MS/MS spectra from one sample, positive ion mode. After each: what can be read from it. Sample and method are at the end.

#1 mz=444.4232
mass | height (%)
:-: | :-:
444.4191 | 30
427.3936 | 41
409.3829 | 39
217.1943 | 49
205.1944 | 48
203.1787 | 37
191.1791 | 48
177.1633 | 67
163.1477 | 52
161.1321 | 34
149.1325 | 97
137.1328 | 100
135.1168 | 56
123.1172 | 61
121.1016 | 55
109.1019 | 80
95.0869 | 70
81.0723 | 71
Composition C30H54NO+; not identified further. It comes off at 995 s.
Peak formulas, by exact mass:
444.4191 = C30H54NO+ precursor
427.3936 = C30H51O+ loss of NH3
409.3829 = C30H49+ loss of H2O + NH3
217.1943 = C16H25+
205.1944 = C15H25+
203.1787 = C15H23+
191.1791 = C14H23+
177.1633 = C13H21+
163.1477 = C12H19+
161.1321 = C12H17+
149.1325 = C11H17+
137.1328 = C10H17+
135.1168 = C10H15+
123.1172 = C9H15+
121.1016 = C9H13+
109.1019 = C8H13+
95.0869 = C7H11+

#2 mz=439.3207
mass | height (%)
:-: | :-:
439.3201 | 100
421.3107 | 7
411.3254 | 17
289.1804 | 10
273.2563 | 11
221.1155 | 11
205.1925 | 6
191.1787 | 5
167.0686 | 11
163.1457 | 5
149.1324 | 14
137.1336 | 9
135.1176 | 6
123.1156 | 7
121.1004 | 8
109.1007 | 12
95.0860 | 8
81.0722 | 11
Composition C29H43O3+; not identified further. It comes off at 947 s.
Chance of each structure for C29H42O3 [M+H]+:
CC(C)=CCCC(C)=CCCC(C)=CCCC1(C)CCc2c(C=O)c(O)c(C)c(C)c2O1 0.17
CC(C)=CCCC(C)=CCCC(C)=CCCC1(C)CCc2c(C)c(OC=O)cc(C)c2O1 0.03
CC(C)=CCCC(C)=CCCC(C)=CCCC1(C)CCc2c(C)c(O)c(C=O)c(C)c2O1 0.03
other 0.77
Peak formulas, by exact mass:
439.3201 = C29H43O3+ precursor
421.3107 = C29H41O2+ loss of H2O
411.3254 = C28H43O2+ loss of CO
289.1804 = C18H25O3+ loss of C11H18
273.2563 = C20H33+ loss of C9H10O3
221.1155 = C13H17O3+
205.1925 = C15H25+
191.1787 = C14H23+
167.0686 = C9H11O3+
149.1324 = C11H17+
137.1336 = C10H17+
135.1176 = C10H15+
123.1156 = C9H15+
121.1004 = C9H13+
109.1007 = C8H13+
95.0860 = C7H11+

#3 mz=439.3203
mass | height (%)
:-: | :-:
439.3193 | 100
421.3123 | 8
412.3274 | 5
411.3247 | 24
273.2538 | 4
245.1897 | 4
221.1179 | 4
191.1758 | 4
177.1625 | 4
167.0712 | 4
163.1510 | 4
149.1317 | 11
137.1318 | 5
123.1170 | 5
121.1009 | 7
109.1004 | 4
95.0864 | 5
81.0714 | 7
Composition C29H43O3+; not identified further. It comes off at 965 s.
Chance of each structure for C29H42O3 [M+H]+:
CC(C)=CCCC(C)=CCCC(C)=CCCC1(C)CCc2c(C=O)c(O)c(C)c(C)c2O1 0.16
CC(C)=CCCC(C)=CCCC(C)=CCCC1(C)CCc2c(C)c(OC=O)cc(C)c2O1 0.03
CC(C)=CCCC(C)=CCCC(C)=CCCC1(C)CCc2c(C)c(O)c(C=O)c(C)c2O1 0.03
other 0.78
Peak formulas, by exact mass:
439.3193 = C29H43O3+ precursor
421.3123 = C29H41O2+ loss of H2O
411.3247 = C28H43O2+ loss of CO
273.2538 = C20H33+ loss of C9H10O3
245.1897 = C17H25O+ loss of C12H18O2
221.1179 = C13H17O3+
177.1625 = C13H21+
167.0712 = C9H11O3+
149.1317 = C11H17+
137.1318 = C10H17+
123.1170 = C9H15+
121.1009 = C9H13+
109.1004 = C8H13+
95.0864 = C7H11+
81.0714 = C6H9+

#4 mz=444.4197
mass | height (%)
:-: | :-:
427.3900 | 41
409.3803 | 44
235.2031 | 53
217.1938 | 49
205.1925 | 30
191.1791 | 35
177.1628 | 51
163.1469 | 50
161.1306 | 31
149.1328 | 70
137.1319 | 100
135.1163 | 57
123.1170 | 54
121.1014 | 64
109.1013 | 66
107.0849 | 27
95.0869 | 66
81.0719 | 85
Ion C30H54NO+, likely [M+NH4]+ of C30H50O; structure open. It comes off at 990 s.
Chance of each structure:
2,3-Oxidosqualene, CC(C)=CCCC(C)=CCCC(C)=CCCC=C(C)CCC=C(C)CCC1OC1(C)C as [M+NH4]+ 0.18
C=CC(C)(O)CCC=C(C)CCC=C(C)CCC=C(C)CCC=C(C)CCC=C(C)C as [M+NH4]+ 0.04
12-hydroxysqualene, CC(C)=CCCC(C)=CCCC(C)=CCC(O)C=C(C)CCC=C(C)CCC=C(C)C as [M+NH4]+ 0.03
CC(C)=CCCC(C)(O)C1CCC2(C)C1CCC1C3(C)CCC(N)C(C)(C)C3CCC12C as [M+H]+ 0.03
other 0.72
Peak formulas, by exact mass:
427.3900 = C30H51O+ loss of NH3
409.3803 = C30H49+ loss of H2O + NH3
235.2031 = C16H27O+
217.1938 = C16H25+
205.1925 = C15H25+
191.1791 = C14H23+
177.1628 = C13H21+
163.1469 = C12H19+
161.1306 = C12H17+
149.1328 = C11H17+
137.1319 = C10H17+
135.1163 = C10H15+
123.1170 = C9H15+
121.1014 = C9H13+
109.1013 = C8H13+
107.0849 = C8H11+
95.0869 = C7H11+

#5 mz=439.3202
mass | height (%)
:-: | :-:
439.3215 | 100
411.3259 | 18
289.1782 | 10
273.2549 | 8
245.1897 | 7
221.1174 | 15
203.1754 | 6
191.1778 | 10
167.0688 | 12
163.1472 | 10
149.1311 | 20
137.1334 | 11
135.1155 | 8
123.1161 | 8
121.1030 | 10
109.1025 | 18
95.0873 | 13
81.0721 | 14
Composition C29H43O3+; not identified further. It comes off at 947 s.
Chance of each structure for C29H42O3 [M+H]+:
CC(C)=CCCC(C)=CCCC(C)=CCCC1(C)CCc2c(C=O)c(O)c(C)c(C)c2O1 0.17
CC(C)=CCCC(C)=CCCC(C)=CCCC1(C)CCc2c(C)c(OC=O)cc(C)c2O1 0.03
CC(C)=CCCC(C)=CCCC(C)=CCCC1(C)CCc2c(C)c(O)c(C=O)c(C)c2O1 0.03
other 0.77
Peak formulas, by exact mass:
439.3215 = C29H43O3+ precursor
411.3259 = C28H43O2+ loss of CO
289.1782 = C18H25O3+ loss of C11H18
273.2549 = C20H33+ loss of C9H10O3
245.1897 = C17H25O+ loss of C12H18O2
221.1174 = C13H17O3+
191.1778 = C14H23+
167.0688 = C9H11O3+
163.1472 = C12H19+
149.1311 = C11H17+
137.1334 = C10H17+
135.1155 = C10H15+
123.1161 = C9H15+
109.1025 = C8H13+

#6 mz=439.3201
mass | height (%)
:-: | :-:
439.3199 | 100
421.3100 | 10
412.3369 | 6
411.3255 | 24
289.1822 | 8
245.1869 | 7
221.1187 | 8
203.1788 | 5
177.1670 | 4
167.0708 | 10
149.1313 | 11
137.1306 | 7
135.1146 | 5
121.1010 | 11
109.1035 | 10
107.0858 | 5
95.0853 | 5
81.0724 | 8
Composition C29H43O3+; not identified further. It comes off at 963 s.
Chance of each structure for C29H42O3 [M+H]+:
CC(C)=CCCC(C)=CCCC(C)=CCCC1(C)CCc2c(C=O)c(O)c(C)c(C)c2O1 0.17
CC(C)=CCCC(C)=CCCC(C)=CCCC1(C)CCc2c(C)c(OC=O)cc(C)c2O1 0.03
CC(C)=CCCC(C)=CCCC(C)=CCCC1(C)CCc2c(C)c(O)c(C=O)c(C)c2O1 0.03
other 0.77
Peak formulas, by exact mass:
439.3199 = C29H43O3+ precursor
421.3100 = C29H41O2+ loss of H2O
411.3255 = C28H43O2+ loss of CO
289.1822 = C18H25O3+ loss of C11H18
245.1869 = C17H25O+ loss of C12H18O2
221.1187 = C13H17O3+
203.1788 = C15H23+
167.0708 = C9H11O3+
149.1313 = C11H17+
137.1306 = C10H17+
121.1010 = C9H13+
107.0858 = C8H11+
95.0853 = C7H11+

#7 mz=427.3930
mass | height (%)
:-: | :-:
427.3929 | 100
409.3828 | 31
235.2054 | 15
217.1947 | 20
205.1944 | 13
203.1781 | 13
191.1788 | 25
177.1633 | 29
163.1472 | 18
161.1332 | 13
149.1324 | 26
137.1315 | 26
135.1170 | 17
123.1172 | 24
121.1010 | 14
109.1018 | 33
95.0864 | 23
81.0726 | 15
Composition C30H51O+; not identified further. Class: Prenol lipids. It comes off at 994 s.
Peak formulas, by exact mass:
427.3929 = C30H51O+ precursor
409.3828 = C30H49+ loss of H2O
235.2054 = C16H27O+ loss of C14H24
217.1947 = C16H25+
205.1944 = C15H25+
203.1781 = C15H23+
191.1788 = C14H23+
177.1633 = C13H21+
163.1472 = C12H19+
161.1332 = C12H17+
149.1324 = C11H17+
137.1315 = C10H17+
135.1170 = C10H15+
123.1172 = C9H15+
121.1010 = C9H13+
109.1018 = C8H13+
95.0864 = C7H11+

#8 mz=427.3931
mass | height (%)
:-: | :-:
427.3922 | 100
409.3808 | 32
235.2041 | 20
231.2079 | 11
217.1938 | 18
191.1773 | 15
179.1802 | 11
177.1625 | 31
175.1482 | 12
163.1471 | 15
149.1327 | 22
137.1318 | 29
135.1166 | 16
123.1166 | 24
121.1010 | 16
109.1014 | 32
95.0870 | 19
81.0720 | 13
Composition C30H51O+; not identified further. It comes off at 928 s.
Peak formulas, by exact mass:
427.3922 = C30H51O+ precursor
409.3808 = C30H49+ loss of H2O
235.2041 = C16H27O+ loss of C14H24
231.2079 = C17H27+ loss of C13H24O
217.1938 = C16H25+
191.1773 = C14H23+
179.1802 = C13H23+
177.1625 = C13H21+
175.1482 = C13H19+
163.1471 = C12H19+
149.1327 = C11H17+
137.1318 = C10H17+
135.1166 = C10H15+
123.1166 = C9H15+
121.1010 = C9H13+
109.1014 = C8H13+
95.0870 = C7H11+

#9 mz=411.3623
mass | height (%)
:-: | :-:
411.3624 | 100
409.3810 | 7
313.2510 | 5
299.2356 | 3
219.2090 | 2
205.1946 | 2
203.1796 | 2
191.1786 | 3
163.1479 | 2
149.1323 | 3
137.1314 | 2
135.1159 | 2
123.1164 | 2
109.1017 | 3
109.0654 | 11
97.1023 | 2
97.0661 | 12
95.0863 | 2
Ion C29H47O+, likely [M+H]+ of C29H46O; structure open. It comes off at 1013 s.
Chance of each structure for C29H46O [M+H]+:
Stigmasta-4,22-dien-3-one, CCC(C=CC(C)C1CCC2C3CCC4=CC(=O)CCC4(C)C3CCC12C)C(C)C 0.21
C=C(CCC(C)C1CCC2C3CCC4=CC(=O)CCC4(C)C3CCC12C)C(C)CC 0.03
other 0.76
Peak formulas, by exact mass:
411.3624 = C29H47O+ precursor
313.2510 = C22H33O+ loss of C7H14
299.2356 = C21H31O+ loss of C8H16
219.2090 = C16H27+ loss of C13H20O
205.1946 = C15H25+
203.1796 = C15H23+
191.1786 = C14H23+
163.1479 = C12H19+
149.1323 = C11H17+
137.1314 = C10H17+
135.1159 = C10H15+
123.1164 = C9H15+
109.1017 = C8H13+
109.0654 = C7H9O+
97.1023 = C7H13+
97.0661 = C6H9O+
95.0863 = C7H11+

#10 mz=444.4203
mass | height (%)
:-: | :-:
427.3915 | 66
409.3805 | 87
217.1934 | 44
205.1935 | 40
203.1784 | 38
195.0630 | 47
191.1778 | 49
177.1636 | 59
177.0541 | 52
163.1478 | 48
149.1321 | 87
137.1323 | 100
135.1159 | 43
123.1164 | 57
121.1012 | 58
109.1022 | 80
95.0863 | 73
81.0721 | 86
Composition C30H54NO+; not identified further. It comes off at 991 s.
Chance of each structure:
2,3-Oxidosqualene, CC(C)=CCCC(C)=CCCC(C)=CCCC=C(C)CCC=C(C)CCC1OC1(C)C as [M+NH4]+ 0.26
CC(C)=CCCC(C)(O)C1CCC2(C)C1CCC1C3(C)CCC(N)C(C)(C)C3CCC12C as [M+H]+ 0.04
other 0.70
Peak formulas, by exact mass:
427.3915 = C30H51O+ loss of NH3
409.3805 = C30H49+ loss of H2O + NH3
217.1934 = C16H25+
205.1935 = C15H25+
203.1784 = C15H23+
191.1778 = C14H23+
177.1636 = C13H21+
163.1478 = C12H19+
149.1321 = C11H17+
137.1323 = C10H17+
135.1159 = C10H15+
123.1164 = C9H15+
121.1012 = C9H13+
109.1022 = C8H13+
95.0863 = C7H11+

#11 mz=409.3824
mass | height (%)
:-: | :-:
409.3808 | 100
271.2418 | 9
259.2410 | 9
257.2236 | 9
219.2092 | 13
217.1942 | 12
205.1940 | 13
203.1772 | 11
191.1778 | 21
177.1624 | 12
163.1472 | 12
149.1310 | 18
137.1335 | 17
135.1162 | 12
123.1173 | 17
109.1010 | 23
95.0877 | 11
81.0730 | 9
Composition C30H49+; not identified further. It comes off at 976 s.
Peak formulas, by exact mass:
409.3808 = C30H49+ precursor
271.2418 = C20H31+ loss of C10H18
259.2410 = C19H31+ loss of C11H18
257.2236 = C19H29+ loss of C11H20
219.2092 = C16H27+ loss of C14H22
217.1942 = C16H25+ loss of C14H24
205.1940 = C15H25+
203.1772 = C15H23+
191.1778 = C14H23+
177.1624 = C13H21+
163.1472 = C12H19+
149.1310 = C11H17+
137.1335 = C10H17+
135.1162 = C10H15+
123.1173 = C9H15+
109.1010 = C8H13+

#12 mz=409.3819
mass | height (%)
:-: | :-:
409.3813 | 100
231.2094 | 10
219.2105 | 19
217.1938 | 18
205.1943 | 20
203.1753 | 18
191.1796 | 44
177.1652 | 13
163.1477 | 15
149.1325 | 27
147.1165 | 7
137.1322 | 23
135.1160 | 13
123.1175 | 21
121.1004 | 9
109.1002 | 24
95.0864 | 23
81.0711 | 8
Composition C30H49+; not identified further. It comes off at 987 s.
Peak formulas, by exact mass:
409.3813 = C30H49+ precursor
231.2094 = C17H27+ loss of C13H22
219.2105 = C16H27+ loss of C14H22
217.1938 = C16H25+ loss of C14H24
205.1943 = C15H25+
191.1796 = C14H23+
177.1652 = C13H21+
163.1477 = C12H19+
149.1325 = C11H17+
147.1165 = C11H15+
137.1322 = C10H17+
135.1160 = C10H15+
123.1175 = C9H15+
121.1004 = C9H13+
109.1002 = C8H13+
95.0864 = C7H11+
81.0711 = C6H9+

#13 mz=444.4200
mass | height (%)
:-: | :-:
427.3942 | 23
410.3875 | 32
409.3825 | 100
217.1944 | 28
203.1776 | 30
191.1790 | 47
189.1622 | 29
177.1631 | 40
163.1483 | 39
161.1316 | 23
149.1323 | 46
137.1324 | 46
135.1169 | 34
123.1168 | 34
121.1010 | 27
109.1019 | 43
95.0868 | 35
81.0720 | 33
Ion C30H54NO+, likely [M+NH4]+ of C30H50O; structure open. It comes off at 1008 s.
Peak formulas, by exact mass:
427.3942 = C30H51O+ loss of NH3
409.3825 = C30H49+ loss of H2O + NH3
217.1944 = C16H25+
203.1776 = C15H23+
191.1790 = C14H23+
189.1622 = C14H21+
177.1631 = C13H21+
163.1483 = C12H19+
161.1316 = C12H17+
149.1323 = C11H17+
137.1324 = C10H17+
135.1169 = C10H15+
123.1168 = C9H15+
121.1010 = C9H13+
109.1019 = C8H13+
95.0868 = C7H11+

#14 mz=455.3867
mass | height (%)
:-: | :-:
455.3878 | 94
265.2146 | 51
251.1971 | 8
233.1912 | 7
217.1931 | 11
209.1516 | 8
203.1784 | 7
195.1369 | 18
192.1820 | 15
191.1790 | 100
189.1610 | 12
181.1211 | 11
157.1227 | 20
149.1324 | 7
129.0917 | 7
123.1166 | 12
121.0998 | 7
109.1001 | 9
Composition C31H51O2+; not identified further. It comes off at 934 s.
Peak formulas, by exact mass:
455.3878 = C31H51O2+ precursor
265.2146 = C17H29O2+ loss of C14H22
251.1971 = C16H27O2+
233.1912 = C16H25O+
217.1931 = C16H25+
209.1516 = C13H21O2+
203.1784 = C15H23+
195.1369 = C12H19O2+
191.1790 = C14H23+
181.1211 = C11H17O2+
157.1227 = C9H17O2+
149.1324 = C11H17+
129.0917 = C7H13O2+
123.1166 = C9H15+
121.0998 = C9H13+
109.1001 = C8H13+

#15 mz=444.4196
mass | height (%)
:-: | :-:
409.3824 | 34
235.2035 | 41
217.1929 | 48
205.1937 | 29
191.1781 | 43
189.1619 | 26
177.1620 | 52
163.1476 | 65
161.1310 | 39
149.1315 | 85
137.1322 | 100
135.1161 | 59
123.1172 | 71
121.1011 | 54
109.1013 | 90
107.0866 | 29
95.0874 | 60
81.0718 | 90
Ion C30H54NO+, likely [M+NH4]+ of C30H50O; structure open. It comes off at 989 s.
Chance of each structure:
2,3-Oxidosqualene, CC(C)=CCCC(C)=CCCC(C)=CCCC=C(C)CCC=C(C)CCC1OC1(C)C as [M+NH4]+ 0.18
C=CC(C)(O)CCC=C(C)CCC=C(C)CCC=C(C)CCC=C(C)CCC=C(C)C as [M+NH4]+ 0.04
12-hydroxysqualene, CC(C)=CCCC(C)=CCCC(C)=CCC(O)C=C(C)CCC=C(C)CCC=C(C)C as [M+NH4]+ 0.03
CC(C)=CCCC(C)(O)C1CCC2(C)C1CCC1C3(C)CCC(N)C(C)(C)C3CCC12C as [M+H]+ 0.03
other 0.72
Peak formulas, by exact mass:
409.3824 = C30H49+ loss of H2O + NH3
235.2035 = C16H27O+
217.1929 = C16H25+
205.1937 = C15H25+
191.1781 = C14H23+
189.1619 = C14H21+
177.1620 = C13H21+
163.1476 = C12H19+
161.1310 = C12H17+
149.1315 = C11H17+
137.1322 = C10H17+
135.1161 = C10H15+
123.1172 = C9H15+
121.1011 = C9H13+
109.1013 = C8H13+
107.0866 = C8H11+

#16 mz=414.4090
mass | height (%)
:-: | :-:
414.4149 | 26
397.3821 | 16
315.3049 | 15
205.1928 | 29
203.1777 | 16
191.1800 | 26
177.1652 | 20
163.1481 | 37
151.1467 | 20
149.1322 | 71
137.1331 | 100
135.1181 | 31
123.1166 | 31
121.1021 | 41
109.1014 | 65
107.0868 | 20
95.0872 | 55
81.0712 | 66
Composition C29H52N+; not identified further. It comes off at 995 s.
Peak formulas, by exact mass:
397.3821 = C29H49+ loss of NH3
315.3049 = C23H39+ loss of C6H13N
205.1928 = C15H25+
203.1777 = C15H23+
191.1800 = C14H23+
177.1652 = C13H21+
163.1481 = C12H19+
151.1467 = C11H19+
149.1322 = C11H17+
137.1331 = C10H17+
135.1181 = C10H15+
123.1166 = C9H15+
121.1021 = C9H13+
109.1014 = C8H13+
107.0868 = C8H11+
95.0872 = C7H11+
81.0712 = C6H9+

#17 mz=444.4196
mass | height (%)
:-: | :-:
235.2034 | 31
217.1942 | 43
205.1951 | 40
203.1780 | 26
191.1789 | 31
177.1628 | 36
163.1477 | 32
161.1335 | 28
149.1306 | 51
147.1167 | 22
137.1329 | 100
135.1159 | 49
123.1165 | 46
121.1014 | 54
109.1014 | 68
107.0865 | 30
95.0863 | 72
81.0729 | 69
Ion C30H54NO+, likely [M+NH4]+ of C30H50O; structure open. It comes off at 988 s.
Chance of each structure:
2,3-Oxidosqualene, CC(C)=CCCC(C)=CCCC(C)=CCCC=C(C)CCC=C(C)CCC1OC1(C)C as [M+NH4]+ 0.18
C=CC(C)(O)CCC=C(C)CCC=C(C)CCC=C(C)CCC=C(C)CCC=C(C)C as [M+NH4]+ 0.04
12-hydroxysqualene, CC(C)=CCCC(C)=CCCC(C)=CCC(O)C=C(C)CCC=C(C)CCC=C(C)C as [M+NH4]+ 0.03
CC(C)=CCCC(C)(O)C1CCC2(C)C1CCC1C3(C)CCC(N)C(C)(C)C3CCC12C as [M+H]+ 0.03
other 0.72
Peak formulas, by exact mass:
235.2034 = C16H27O+
217.1942 = C16H25+
205.1951 = C15H25+
203.1780 = C15H23+
191.1789 = C14H23+
177.1628 = C13H21+
163.1477 = C12H19+
161.1335 = C12H17+
149.1306 = C11H17+
147.1167 = C11H15+
137.1329 = C10H17+
135.1159 = C10H15+
123.1165 = C9H15+
121.1014 = C9H13+
109.1014 = C8H13+
107.0865 = C8H11+
95.0863 = C7H11+

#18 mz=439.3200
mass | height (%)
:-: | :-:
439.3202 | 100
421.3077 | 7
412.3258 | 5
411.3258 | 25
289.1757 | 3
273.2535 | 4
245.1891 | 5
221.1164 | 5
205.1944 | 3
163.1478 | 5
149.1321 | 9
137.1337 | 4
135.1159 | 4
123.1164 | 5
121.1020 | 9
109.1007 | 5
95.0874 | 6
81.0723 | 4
Composition C29H43O3+; not identified further. It comes off at 964 s.
Chance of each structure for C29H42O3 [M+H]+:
CC(C)=CCCC(C)=CCCC(C)=CCCC1(C)CCc2c(C=O)c(O)c(C)c(C)c2O1 0.17
CC(C)=CCCC(C)=CCCC(C)=CCCC1(C)CCc2c(C)c(OC=O)cc(C)c2O1 0.03
CC(C)=CCCC(C)=CCCC(C)=CCCC1(C)CCc2c(C)c(O)c(C=O)c(C)c2O1 0.03
other 0.77
Peak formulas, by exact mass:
439.3202 = C29H43O3+ precursor
421.3077 = C29H41O2+ loss of H2O
411.3258 = C28H43O2+ loss of CO
245.1891 = C17H25O+ loss of C12H18O2
221.1164 = C13H17O3+
205.1944 = C15H25+
163.1478 = C12H19+
149.1321 = C11H17+
137.1337 = C10H17+
135.1159 = C10H15+
123.1164 = C9H15+
121.1020 = C9H13+
109.1007 = C8H13+

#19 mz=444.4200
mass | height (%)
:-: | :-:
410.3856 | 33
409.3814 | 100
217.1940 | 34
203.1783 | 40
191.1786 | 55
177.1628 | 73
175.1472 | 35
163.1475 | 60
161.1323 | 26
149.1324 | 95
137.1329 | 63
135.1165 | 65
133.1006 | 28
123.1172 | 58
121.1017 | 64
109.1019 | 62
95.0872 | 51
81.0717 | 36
Ion C30H54NO+, likely [M+NH4]+ of C30H50O; structure open. Class: Prenol lipids. It comes off at 1012 s.
Peak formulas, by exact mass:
409.3814 = C30H49+ loss of H2O + NH3
217.1940 = C16H25+
203.1783 = C15H23+
191.1786 = C14H23+
177.1628 = C13H21+
175.1472 = C13H19+
163.1475 = C12H19+
161.1323 = C12H17+
149.1324 = C11H17+
137.1329 = C10H17+
135.1165 = C10H15+
133.1006 = C10H13+
123.1172 = C9H15+
121.1017 = C9H13+
109.1019 = C8H13+
95.0872 = C7H11+

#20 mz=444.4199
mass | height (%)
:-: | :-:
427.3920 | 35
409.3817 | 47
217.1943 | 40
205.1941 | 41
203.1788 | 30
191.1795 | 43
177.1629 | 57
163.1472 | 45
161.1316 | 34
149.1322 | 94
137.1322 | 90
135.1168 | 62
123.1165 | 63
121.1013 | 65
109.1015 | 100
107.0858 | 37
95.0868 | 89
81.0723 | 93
Composition C30H54NO+; not identified further. Class: Prenol lipids. It comes off at 992 s.
Chance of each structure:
2,3-Oxidosqualene, CC(C)=CCCC(C)=CCCC(C)=CCCC=C(C)CCC=C(C)CCC1OC1(C)C as [M+NH4]+ 0.26
CC(C)=CCCC(C)(O)C1CCC2(C)C1CCC1C3(C)CCC(N)C(C)(C)C3CCC12C as [M+H]+ 0.04
other 0.70
Peak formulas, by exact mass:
427.3920 = C30H51O+ loss of NH3
409.3817 = C30H49+ loss of H2O + NH3
217.1943 = C16H25+
205.1941 = C15H25+
203.1788 = C15H23+
191.1795 = C14H23+
177.1629 = C13H21+
163.1472 = C12H19+
161.1316 = C12H17+
149.1322 = C11H17+
137.1322 = C10H17+
135.1168 = C10H15+
123.1165 = C9H15+
121.1013 = C9H13+
109.1015 = C8H13+
107.0858 = C8H11+
95.0868 = C7H11+

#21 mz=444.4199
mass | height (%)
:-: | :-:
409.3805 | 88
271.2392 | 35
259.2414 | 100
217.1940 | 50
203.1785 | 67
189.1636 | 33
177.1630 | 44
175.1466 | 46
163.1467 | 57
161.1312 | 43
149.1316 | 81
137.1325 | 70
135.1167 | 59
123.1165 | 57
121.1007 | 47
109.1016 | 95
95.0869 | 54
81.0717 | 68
Ion C30H54NO+, likely [M+NH4]+ of C30H50O; structure open. It comes off at 978 s.
Chance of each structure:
2,3-Oxidosqualene, CC(C)=CCCC(C)=CCCC(C)=CCCC=C(C)CCC=C(C)CCC1OC1(C)C as [M+NH4]+ 0.18
C=CC(C)(O)CCC=C(C)CCC=C(C)CCC=C(C)CCC=C(C)CCC=C(C)C as [M+NH4]+ 0.04
12-hydroxysqualene, CC(C)=CCCC(C)=CCCC(C)=CCC(O)C=C(C)CCC=C(C)CCC=C(C)C as [M+NH4]+ 0.03
CC(C)=CCCC(C)(O)C1CCC2(C)C1CCC1C3(C)CCC(N)C(C)(C)C3CCC12C as [M+H]+ 0.03
other 0.72
Peak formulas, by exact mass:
409.3805 = C30H49+ loss of H2O + NH3
271.2392 = C20H31+ loss of C10H23NO
259.2414 = C19H31+ loss of C11H23NO
217.1940 = C16H25+
203.1785 = C15H23+
189.1636 = C14H21+
177.1630 = C13H21+
175.1466 = C13H19+
163.1467 = C12H19+
161.1312 = C12H17+
149.1316 = C11H17+
137.1325 = C10H17+
135.1167 = C10H15+
123.1165 = C9H15+
121.1007 = C9H13+
109.1016 = C8H13+
95.0869 = C7H11+

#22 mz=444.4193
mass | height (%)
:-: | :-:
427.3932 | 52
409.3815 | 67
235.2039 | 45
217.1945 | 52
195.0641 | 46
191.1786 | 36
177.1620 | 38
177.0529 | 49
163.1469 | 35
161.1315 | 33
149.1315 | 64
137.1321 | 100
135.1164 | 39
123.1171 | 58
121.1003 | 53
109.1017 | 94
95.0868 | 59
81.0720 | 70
Ion C30H54NO+, likely [M+NH4]+ of C30H50O; structure open. It comes off at 990 s.
Chance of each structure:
2,3-Oxidosqualene, CC(C)=CCCC(C)=CCCC(C)=CCCC=C(C)CCC=C(C)CCC1OC1(C)C as [M+NH4]+ 0.18
C=CC(C)(O)CCC=C(C)CCC=C(C)CCC=C(C)CCC=C(C)CCC=C(C)C as [M+NH4]+ 0.04
12-hydroxysqualene, CC(C)=CCCC(C)=CCCC(C)=CCC(O)C=C(C)CCC=C(C)CCC=C(C)C as [M+NH4]+ 0.03
CC(C)=CCCC(C)(O)C1CCC2(C)C1CCC1C3(C)CCC(N)C(C)(C)C3CCC12C as [M+H]+ 0.03
other 0.72
Peak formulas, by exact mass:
427.3932 = C30H51O+ loss of NH3
409.3815 = C30H49+ loss of H2O + NH3
235.2039 = C16H27O+
217.1945 = C16H25+
191.1786 = C14H23+
177.1620 = C13H21+
163.1469 = C12H19+
161.1315 = C12H17+
149.1315 = C11H17+
137.1321 = C10H17+
135.1164 = C10H15+
123.1171 = C9H15+
121.1003 = C9H13+
109.1017 = C8H13+
95.0868 = C7H11+

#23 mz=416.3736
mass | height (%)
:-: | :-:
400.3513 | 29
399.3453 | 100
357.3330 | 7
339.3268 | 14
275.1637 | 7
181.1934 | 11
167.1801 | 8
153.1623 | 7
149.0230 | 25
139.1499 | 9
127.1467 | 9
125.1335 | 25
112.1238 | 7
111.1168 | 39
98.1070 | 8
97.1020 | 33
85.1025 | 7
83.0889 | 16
Ion C24H50NO4+, likely [M+NH4]+ of C24H46O4; structure open. It comes off at 939 s.
Peak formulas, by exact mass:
399.3453 = C24H47O4+ loss of NH3
357.3330 = C22H45O3+ loss of C2H5NO
339.3268 = C22H43O2+ loss of C2H7NO2
181.1934 = C13H25+
167.1801 = C12H23+
153.1623 = C11H21+
127.1467 = C9H19+
125.1335 = C9H17+
111.1168 = C8H15+
97.1020 = C7H13+
85.1025 = C6H13+

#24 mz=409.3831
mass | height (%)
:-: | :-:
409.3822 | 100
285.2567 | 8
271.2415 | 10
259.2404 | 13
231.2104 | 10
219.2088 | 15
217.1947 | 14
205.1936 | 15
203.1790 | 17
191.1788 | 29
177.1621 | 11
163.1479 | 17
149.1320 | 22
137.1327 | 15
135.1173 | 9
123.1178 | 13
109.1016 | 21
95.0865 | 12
Composition C30H49+; not identified further. It comes off at 1003 s.
Peak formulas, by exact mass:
409.3822 = C30H49+ precursor
285.2567 = C21H33+ loss of C9H16
271.2415 = C20H31+ loss of C10H18
259.2404 = C19H31+ loss of C11H18
231.2104 = C17H27+ loss of C13H22
219.2088 = C16H27+ loss of C14H22
217.1947 = C16H25+ loss of C14H24
205.1936 = C15H25+
203.1790 = C15H23+
191.1788 = C14H23+
177.1621 = C13H21+
163.1479 = C12H19+
149.1320 = C11H17+
137.1327 = C10H17+
135.1173 = C10H15+
123.1178 = C9H15+
109.1016 = C8H13+
95.0865 = C7H11+

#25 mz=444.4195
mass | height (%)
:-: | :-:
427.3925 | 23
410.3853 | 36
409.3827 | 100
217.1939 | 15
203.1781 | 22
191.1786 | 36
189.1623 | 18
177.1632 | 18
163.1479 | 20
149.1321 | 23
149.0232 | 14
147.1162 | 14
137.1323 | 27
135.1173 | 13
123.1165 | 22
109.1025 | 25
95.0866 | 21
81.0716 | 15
Ion C30H54NO+, likely [M+NH4]+ of C30H50O; structure open. It comes off at 1007 s.
Peak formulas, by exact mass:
427.3925 = C30H51O+ loss of NH3
409.3827 = C30H49+ loss of H2O + NH3
217.1939 = C16H25+
203.1781 = C15H23+
191.1786 = C14H23+
189.1623 = C14H21+
177.1632 = C13H21+
163.1479 = C12H19+
149.1321 = C11H17+
147.1162 = C11H15+
137.1323 = C10H17+
135.1173 = C10H15+
123.1165 = C9H15+
109.1025 = C8H13+
95.0866 = C7H11+
81.0716 = C6H9+

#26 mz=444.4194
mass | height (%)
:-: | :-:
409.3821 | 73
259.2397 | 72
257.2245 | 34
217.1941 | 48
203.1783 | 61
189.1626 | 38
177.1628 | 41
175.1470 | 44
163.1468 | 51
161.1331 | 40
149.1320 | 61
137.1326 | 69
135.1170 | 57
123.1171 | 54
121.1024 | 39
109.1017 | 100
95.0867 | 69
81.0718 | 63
Ion C30H54NO+, likely [M+NH4]+ of C30H50O; structure open. It comes off at 977 s.
Chance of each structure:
2,3-Oxidosqualene, CC(C)=CCCC(C)=CCCC(C)=CCCC=C(C)CCC=C(C)CCC1OC1(C)C as [M+NH4]+ 0.18
C=CC(C)(O)CCC=C(C)CCC=C(C)CCC=C(C)CCC=C(C)CCC=C(C)C as [M+NH4]+ 0.04
12-hydroxysqualene, CC(C)=CCCC(C)=CCCC(C)=CCC(O)C=C(C)CCC=C(C)CCC=C(C)C as [M+NH4]+ 0.03
CC(C)=CCCC(C)(O)C1CCC2(C)C1CCC1C3(C)CCC(N)C(C)(C)C3CCC12C as [M+H]+ 0.03
other 0.72
Peak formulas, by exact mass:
409.3821 = C30H49+ loss of H2O + NH3
259.2397 = C19H31+ loss of C11H23NO
257.2245 = C19H29+ loss of C11H25NO
217.1941 = C16H25+
203.1783 = C15H23+
189.1626 = C14H21+
177.1628 = C13H21+
175.1470 = C13H19+
163.1468 = C12H19+
161.1331 = C12H17+
149.1320 = C11H17+
137.1326 = C10H17+
135.1170 = C10H15+
123.1171 = C9H15+
121.1024 = C9H13+
109.1017 = C8H13+
95.0867 = C7H11+

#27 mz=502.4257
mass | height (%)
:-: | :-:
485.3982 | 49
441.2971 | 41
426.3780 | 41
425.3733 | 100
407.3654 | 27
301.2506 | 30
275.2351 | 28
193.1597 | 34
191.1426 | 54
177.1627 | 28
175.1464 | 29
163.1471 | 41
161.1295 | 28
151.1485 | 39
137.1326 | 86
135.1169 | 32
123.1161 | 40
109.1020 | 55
Ion C32H56NO3+, likely [M+NH4]+ of C32H52O3; structure open. It comes off at 948 s.
Peak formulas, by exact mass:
485.3982 = C32H53O3+ loss of NH3
425.3733 = C30H49O+ loss of C2H7NO2
407.3654 = C30H47+ loss of C2H9NO3
301.2506 = C21H33O+
275.2351 = C19H31O+
193.1597 = C13H21O+
191.1426 = C13H19O+
177.1627 = C13H21+
175.1464 = C13H19+
163.1471 = C12H19+
151.1485 = C11H19+
137.1326 = C10H17+
135.1169 = C10H15+
123.1161 = C9H15+
109.1020 = C8H13+

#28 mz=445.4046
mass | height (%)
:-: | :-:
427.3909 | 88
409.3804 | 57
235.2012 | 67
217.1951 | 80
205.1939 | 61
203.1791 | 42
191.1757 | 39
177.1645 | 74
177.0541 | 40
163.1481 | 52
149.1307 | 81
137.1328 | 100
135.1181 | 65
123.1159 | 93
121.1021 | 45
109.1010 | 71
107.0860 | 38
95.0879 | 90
Composition C30H53O2+; not identified further. It comes off at 929 s.
Peak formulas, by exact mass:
427.3909 = C30H51O+ loss of H2O
409.3804 = C30H49+ loss of 2 H2O
217.1951 = C16H25+
205.1939 = C15H25+
203.1791 = C15H23+
177.1645 = C13H21+
163.1481 = C12H19+
149.1307 = C11H17+
137.1328 = C10H17+
135.1181 = C10H15+
123.1159 = C9H15+
121.1021 = C9H13+
109.1010 = C8H13+
107.0860 = C8H11+

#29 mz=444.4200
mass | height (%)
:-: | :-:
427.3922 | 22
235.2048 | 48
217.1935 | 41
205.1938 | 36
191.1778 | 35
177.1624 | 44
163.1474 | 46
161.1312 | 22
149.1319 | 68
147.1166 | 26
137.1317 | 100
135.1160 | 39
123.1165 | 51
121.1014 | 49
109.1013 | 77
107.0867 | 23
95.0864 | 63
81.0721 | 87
Ion C30H54NO+, likely [M+NH4]+ of C30H50O; structure open. It comes off at 988 s.
Chance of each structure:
2,3-Oxidosqualene, CC(C)=CCCC(C)=CCCC(C)=CCCC=C(C)CCC=C(C)CCC1OC1(C)C as [M+NH4]+ 0.18
C=CC(C)(O)CCC=C(C)CCC=C(C)CCC=C(C)CCC=C(C)CCC=C(C)C as [M+NH4]+ 0.04
12-hydroxysqualene, CC(C)=CCCC(C)=CCCC(C)=CCC(O)C=C(C)CCC=C(C)CCC=C(C)C as [M+NH4]+ 0.03
CC(C)=CCCC(C)(O)C1CCC2(C)C1CCC1C3(C)CCC(N)C(C)(C)C3CCC12C as [M+H]+ 0.03
other 0.72
Peak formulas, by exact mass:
427.3922 = C30H51O+ loss of NH3
235.2048 = C16H27O+
217.1935 = C16H25+
205.1938 = C15H25+
191.1778 = C14H23+
177.1624 = C13H21+
163.1474 = C12H19+
161.1312 = C12H17+
149.1319 = C11H17+
147.1166 = C11H15+
137.1317 = C10H17+
135.1160 = C10H15+
123.1165 = C9H15+
121.1014 = C9H13+
109.1013 = C8H13+
107.0867 = C8H11+
95.0864 = C7H11+

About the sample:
MS platform: Maxis II q-TOF
Preparation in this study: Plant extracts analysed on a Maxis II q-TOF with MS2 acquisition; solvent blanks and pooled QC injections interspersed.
Run type: pooled QC
Study: Various plant parts
Keywords: Euphorbia, LC-MS
Repository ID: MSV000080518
